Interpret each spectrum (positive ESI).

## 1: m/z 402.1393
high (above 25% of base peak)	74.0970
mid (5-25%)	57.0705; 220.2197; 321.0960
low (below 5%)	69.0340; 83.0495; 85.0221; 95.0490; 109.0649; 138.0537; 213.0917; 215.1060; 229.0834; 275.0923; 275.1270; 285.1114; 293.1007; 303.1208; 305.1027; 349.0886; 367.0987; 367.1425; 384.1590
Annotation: Unassigned. RT = 2.7 min

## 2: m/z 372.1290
high (above 25% of base peak)	74.0971; 103.0395 [C4H7O3+]
mid (5-25%)	57.0704 [C4H9+]; 87.0445 [C4H7O2+]; 89.0601 [C4H9O2+]; 218.1584
low (below 5%)	110.0605; 124.0756; 128.0704; 145.1009; 175.0747; 191.0704; 206.0797; 213.0901; 219.1005; 262.1081; 291.0851; 291.1201; 294.0971 [C14H16NO6+]; 303.3412; 308.1132 [C15H18NO6+]; 309.0949; 319.1175; 326.1165; 336.1098; 337.0899; 354.1150; 355.0978
Annotation: Composition C16H22NO9+; not identified further. Confidence 0.94. RT = 2.7 min

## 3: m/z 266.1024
high (above 25% of base peak)	230.0811 [C13H12NO3+]; 238.1064; 248.0923 [C13H14NO4+]; 266.1025 [precursor]
mid (5-25%)	55.9350; 74.0972; 136.0759 [C8H10NO+]; 138.0557 [C7H8NO2+]; 162.0907; 164.1068 [C10H14NO+]; 174.0913 [C11H12NO+]; 175.0751 [C11H11O2+]; 176.1062; 178.1222 [C11H16NO+]; 192.1023 [C11H14NO2+]; 194.1181 [C11H16NO2+]; 202.0866 [C12H12NO2+]; 204.1014; 206.0823 [C11H12NO3+]; 206.1169; 220.0983 [C12H14NO3+]; 220.1351; 230.1184; 234.1124; 248.0596; 248.1274; 248.1637
low (below 5%)	69.0703 [C5H9+]
Annotation: Composition C13H16NO5+; not identified further. Confidence 0.99. RT = 2.8 min

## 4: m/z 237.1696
high (above 25% of base peak)	59.0498 [C3H7O+]
mid (5-25%)	103.0757 [C5H11O2+]; 176.1426
low (below 5%)	57.0342 [C3H5O+]; 93.0702; 105.0700; 107.0861; 117.0915 [C6H13O2+]; 119.0860; 121.1014; 131.0867; 135.0806; 145.0647; 145.1017; 147.0807; 147.1171; 149.0602; 149.0962; 163.0753; 163.1113; 173.0961; 177.0551; 177.0913; 191.0710; 191.1068; 202.1226; 209.0970; 220.1337
Annotation: Ion C11H25O5+, likely [M+H]+ of C11H24O5; structure open. Likely class: Organooxygen compounds. Confidence 0.92. RT = 3.0 min

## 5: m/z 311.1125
high (above 25% of base peak)	59.0498 [C3H7O+]; 89.0602 [C4H9O2+]
mid (5-25%)	74.0968; 105.0699 [C8H9+]; 107.0702 [C4H11O3+]; 119.0854 [C9H11+]; 133.0862 [C6H13O3+]; 138.0915; 147.0805 [C10H11O+]; 149.0964 [C10H13O+]; 159.0801 [C11H11O+]; 161.0958 [C11H13O+]; 163.0748; 173.0960 [C12H13O+]; 175.1112; 177.0907 [C11H13O2+]; 189.0906 [C12H13O2+]; 191.1061; 195.1225; 201.0911 [C13H13O2+]; 203.1071 [C13H15O2+]; 205.0851; 219.1010; 247.0964 [C14H15O4+]; 265.1077 [C14H17O5+]; 266.1386; 276.1238; 293.1466
Annotation: Ion C15H19O7+, likely [M+H]+ of C15H18O7; structure open. Confidence 0.97. RT = 3.2 min

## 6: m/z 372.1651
high (above 25% of base peak)	74.0970
mid (5-25%)	57.0706 [C4H9+]; 59.0499 [C3H7O+]; 89.0602 [C4H9O2+]; 133.0856 [C6H13O3+]; 218.2589; 239.1485; 273.1118
low (below 5%)	114.0916; 145.0641; 147.0805; 159.0814; 175.1123; 189.0905; 199.1107; 203.0697; 227.1062; 231.1025; 232.0957; 245.0807; 245.1182; 291.1218; 295.1188; 309.0957; 309.1333; 319.1173; 336.1520; 337.1280
Annotation: Composition C17H26NO8+; not identified further. Confidence 0.95. RT = 3.4 min

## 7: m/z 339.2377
high (above 25% of base peak)	59.0499 [C3H7O+]; 74.0971; 89.0602 [C4H9O2+]
mid (5-25%)	57.0342 [C3H5O+]; 57.0705 [C4H9+]; 103.0758 [C5H11O2+]; 117.0914 [C6H13O2+]; 119.0858 [C9H11+]; 135.0805 [C9H11O+]; 145.1012 [C11H13+]; 157.1016 [C12H13+]; 159.0803 [C11H11O+]; 161.0960 [C11H13O+]; 171.1166 [C13H15+]; 173.0961 [C12H13O+]; 175.0749; 177.0904; 187.1108; 201.0910; 205.1224; 215.1068; 229.1228; 233.1175; 247.1331; 257.1173; 275.1279; 293.1394; 321.1367
Annotation: Ion C16H35O7+, likely [M+H]+ of C16H34O7; structure open. Likely class: Organooxygen compounds. Confidence 0.94. RT = 4.3 min

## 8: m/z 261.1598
high (above 25% of base peak)	105.0338 [C7H5O+]; 174.0914 [C11H12NO+]
mid (5-25%)	123.0805 [C8H11O+]; 215.1064 [C14H15O2+]; 216.1383 [C14H18NO+]; 244.1330 [C15H18NO2+]; 261.1596 [precursor]
low (below 5%)	119.0858; 131.0858; 143.0856; 145.1010 [C11H13+]; 159.0800; 159.1172; 171.1172; 173.0961; 173.1325; 187.0751; 187.1114 [C13H15O+]; 201.0909; 201.1262; 215.1438; 243.1390
Annotation: Ion C15H21N2O2+, likely [M+H]+ of C15H20N2O2; structure open. Confidence 0.80. RT = 4.6 min

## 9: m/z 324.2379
high (above 25% of base peak)	59.0498 [C3H7O+]; 115.0756 [C6H11O2+]
mid (5-25%)	57.0343 [C3H5O+]; 74.0971; 97.0652 [C6H9O+]; 117.0912 [C6H13O2+]; 306.1346
low (below 5%)	69.0702 [C5H9+]; 75.0445; 149.0959; 173.1168; 175.1119; 217.1219; 218.1179; 234.1121; 246.1148; 260.1290; 264.1250; 274.1061; 278.1401; 292.1165
Annotation: Ion C15H34NO6+, likely [M+NH4]+ of C15H30O6; structure open. Confidence 0.95. RT = 4.7 min

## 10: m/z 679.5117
high (above 25% of base peak)	114.0917 [C6H12NO+]; 209.1649 [C12H21N2O+]; 228.1591; 322.2491 [C18H32N3O2+]; 661.5005; 679.5117 [precursor]
mid (5-25%)	74.0970 [C4H12N+]; 96.0811 [C6H10N+]; 113.1076 [C6H13N2+]; 226.1928 [C12H24N3O+]; 227.1748; 303.3311; 339.2753; 341.2412 [C13H33N4O6+]; 434.3491; 435.3352 [C24H43N4O3+]; 452.3591; 548.4125; 566.4279 [C30H56N5O5+]
low (below 5%)	226.2163 [C14H28NO+]; 344.3777; 545.7231; 547.4353 [C30H55N6O3+]
Annotation: Composition C36H67N6O6+; not identified further. Likely class: Lactams. Confidence 0.90. RT = 4.7 min

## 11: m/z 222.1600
high (above 25% of base peak)	58.0658 [C3H8N+]; 86.0605 [C4H8NO+]
mid (5-25%)	69.0340 [C4H5O+]; 110.0968 [C7H12N+]; 138.0914 [C8H12NO+]; 177.1274; 195.1492 [C11H19N2O+]; 222.1585 [precursor]
low (below 5%)	83.0860; 156.1019
Annotation: Composition C12H20N3O+; not identified further. Confidence 0.96. RT = 4.8 min

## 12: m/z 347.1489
high (above 25% of base peak)	74.0971; 119.0860 [C9H11+]; 157.1010 [C12H13+]; 171.1161; 183.1172 [C14H15+]; 185.0966 [C13H13O+]; 199.1118 [C14H15O+]; 213.0906; 213.1269; 215.1066 [C14H15O2+]; 227.1060; 227.1428 [C16H19O+]; 239.1427; 241.1225 [C16H17O2+]; 255.1376; 273.1485 [C17H21O3+]; 283.1331 [C18H19O3+]; 301.1436 [C18H21O4+]; 329.1386 [C19H21O5+]; 347.1490 [precursor]
mid (5-25%)	93.0703 [C7H9+]; 105.0703 [C8H9+]; 143.0855 [C11H11+]; 145.1012 [C11H13+]; 169.1011 [C13H13+]; 203.1070 [C13H15O2+]; 237.1275 [C17H17O+]; 273.1119 [C16H17O4+]
Annotation: Ion C19H23O6+, likely [M+H]+ of C19H22O6; structure open. Confidence 0.91. RT = 4.9 min

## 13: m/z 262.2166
high (above 25% of base peak)	86.0969 [C5H12N+]; 177.1273 [C12H17O+]; 262.2163 [precursor]
low (below 5%)	137.0962
Annotation: Ion C17H28NO+, likely [M+H]+ of C17H27NO; structure open. Confidence 0.94. RT = 5.5 min.
Ranked candidates for C17H27NO [M+H]+: 24% 2-tert-butyl-4-methyl-6-(piperidin-1-ylmethyl)phenol, Cc1cc(CN2CCCCC2)c(O)c(C(C)(C)C)c1; 76% other

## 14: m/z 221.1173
high (above 25% of base peak)	221.1168 [precursor]
mid (5-25%)	119.0857 [C9H11+]; 133.1013 [C10H13+]; 135.0804 [C9H11O+]; 147.1169 [C11H15+]; 161.0961 [C11H13O+]; 175.0747; 175.1120 [C12H15O+]; 179.1071 [C11H15O2+]; 203.0705; 203.1059
low (below 5%)	105.0700 [C8H9+]; 107.0856 [C8H11+]; 109.1017; 121.0652 [C8H9O+]; 121.1013 [C9H13+]; 123.0805 [C8H11O+]; 131.0853 [C10H11+]; 133.0645 [C9H9O+]; 137.0594 [C8H9O2+]; 147.0799 [C10H11O+]; 149.0596; 149.0961 [C10H13O+]; 151.1114 [C10H15O+]; 157.1012 [C12H13+]; 161.1321; 175.1483; 193.1215
Annotation: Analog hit: Eremofortin B | CC(C)=C1CC2(C)C(=CC1=O)C1OC1C(O)C2C | [M+H]+ | delta -28.0313 | -C2H4. Ion C13H17O3+, neutral C13H16O3. The scaffold is a hypothesis. RT = 5.5 min

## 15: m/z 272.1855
high (above 25% of base peak)	67.0549 [C5H7+]; 100.0761 [C5H10NO+]; 160.0969 [C7H14NO3+]
mid (5-25%)	57.0707 [C4H9+]; 69.0704 [C5H9+]; 71.0863 [C5H11+]; 95.0498 [C6H7O+]; 114.0917 [C6H12NO+]; 127.0758 [C7H11O2+]; 146.1173 [C7H16NO2+]
low (below 5%)	88.0759; 96.0809; 129.0907; 223.9924; 226.1295; 240.1596; 254.1749
Annotation: Best ion formula, uncertain: C14H26NO4+. Confidence 0.79. RT = 5.5 min.
Ranked candidates for C14H25NO4 [M+H]+: 10% 2-(octanoylamino)-5-oxohexanoic acid, CCCCCCCC(=O)NC(CCC(C)=O)C(=O)O; 90% other

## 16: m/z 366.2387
high (above 25% of base peak)	74.0971 [C4H12N+]
mid (5-25%)	57.0706 [C4H9+]; 105.0339 [C7H5O+]; 191.0703 [C11H11O3+]
low (below 5%)	276.1233
Annotation: Best ion formula, uncertain: C19H32N3O4+. This ion alone may not settle the call. Confidence 0.72. RT = 5.6 min

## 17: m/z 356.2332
high (above 25% of base peak)	74.0970 [C4H12N+]; 181.0648 [C13H9O+]
mid (5-25%)	57.0706 [C4H9+]; 238.1227 [C16H16NO+]; 266.1174
low (below 5%)	221.8979; 293.1373
Annotation: C21H30N3O2+ fits the precursor and fragments; [M+H]+ of C21H29N3O2. Structure not assigned. RT = 5.7 min

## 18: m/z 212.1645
high (above 25% of base peak)	67.0549 [C5H7+]; 69.0705 [C5H9+]; 79.0548 [C6H7+]; 81.0704 [C6H9+]; 93.0704 [C7H9+]; 95.0860 [C7H11+]; 107.0858 [C8H11+]; 121.1013 [C9H13+]; 149.1325 [C11H17+]; 159.1169 [C12H15+]
mid (5-25%)	55.0549 [C4H7+]; 57.0342 [C3H5O+]; 71.0497 [C4H7O+]; 83.0497 [C5H7O+]; 83.0861 [C6H11+]; 85.0655 [C5H9O+]; 91.0546 [C7H7+]; 97.0652 [C6H9O+]; 111.0808 [C7H11O+]; 117.0701 [C9H9+]; 124.0840; 131.0856 [C10H11+]; 133.1014 [C10H13+]; 135.1168 [C10H15+]; 154.0944; 177.1276 [C12H17O+]; 195.1379 [C12H19O2+]; 212.1633 [precursor]
Annotation: Composition C12H22NO2+; not identified further. Confidence 1.00. RT = 6.1 min

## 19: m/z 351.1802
high (above 25% of base peak)	101.0601 [C5H9O2+]
mid (5-25%)	59.0500 [C3H7O+]; 74.0969; 81.0704 [C6H9+]; 107.0857 [C8H11+]; 119.0856 [C9H11+]; 121.1015 [C9H13+]; 133.1013 [C10H13+]; 135.0808 [C9H11O+]; 145.1010 [C11H13+]; 157.1011 [C12H13+]; 159.1165 [C12H15+]; 171.1168 [C13H15+]; 173.0959 [C12H13O+]; 187.1116 [C13H15O+]; 189.0902; 199.1109; 213.1271 [C15H17O+]; 217.7455; 231.1003; 245.1180 [C15H17O3+]; 245.1528; 259.1330 [C16H19O3+]; 259.1680; 287.1289 [C17H19O4+]; 287.1632; 333.1685; 351.1835 [precursor]
Annotation: Composition C19H27O6+; not identified further. Confidence 0.91. RT = 6.2 min

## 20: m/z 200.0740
high (above 25% of base peak)	91.0547 [C7H7+]; 109.0651 [C7H9O+]; 119.0606; 155.0161 [C7H7O2S+]
mid (5-25%)	55.9351; 65.0392 [C5H5+]; 67.0548 [C5H7+]; 128.9509; 135.9456; 146.9615; 153.9560; 200.0735 [precursor]
low (below 5%)	55.0185; 74.0970; 88.9688; 95.0496; 106.0416; 107.0496; 107.9509; 124.0520; 125.9609; 158.9614; 176.9723
Annotation: Composition C9H14NO2S+; not identified further. Likely class: Benzene and substituted derivatives. Confidence 1.00. RT = 6.4 min

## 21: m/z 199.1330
high (above 25% of base peak)	69.0705 [C5H9+]; 74.0970; 93.0704 [C7H9+]; 97.0653 [C6H9O+]; 107.0859 [C8H11+]; 135.1169 [C10H15+]
mid (5-25%)	55.0549 [C4H7+]; 57.0342 [C3H5O+]; 57.0706 [C4H9+]; 67.0549 [C5H7+]; 71.0497 [C4H7O+]; 79.0548 [C6H7+]; 81.0706 [C6H9+]; 83.0496 [C5H7O+]; 83.0861 [C6H11+]; 95.0860 [C7H11+]; 100.0760; 109.1017 [C8H13+]; 111.0808 [C7H11O+]; 111.1170 [C8H15+]; 121.1010 [C9H13+]; 143.0855; 153.1270 [C10H17O+]; 171.1166
low (below 5%)	72.0449; 156.0934; 157.1013; 171.0798
Annotation: Composition C11H19O3+; not identified further. Confidence 0.99. RT = 6.5 min

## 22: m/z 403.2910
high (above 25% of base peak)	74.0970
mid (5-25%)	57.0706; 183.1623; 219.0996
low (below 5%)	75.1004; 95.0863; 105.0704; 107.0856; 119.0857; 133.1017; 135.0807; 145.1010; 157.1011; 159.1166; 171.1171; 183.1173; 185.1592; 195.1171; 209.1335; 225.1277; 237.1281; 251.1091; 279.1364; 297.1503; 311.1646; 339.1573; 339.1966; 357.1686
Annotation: No confident match or formula. RT = 6.5 min

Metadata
Source given for the study: environmental samples
Mass spectrometer: Q Exactive
Method: LC-MS/MS positive mode, Q Exactive
Material: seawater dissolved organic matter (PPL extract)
Setting: CTD cast seawater
Dataset: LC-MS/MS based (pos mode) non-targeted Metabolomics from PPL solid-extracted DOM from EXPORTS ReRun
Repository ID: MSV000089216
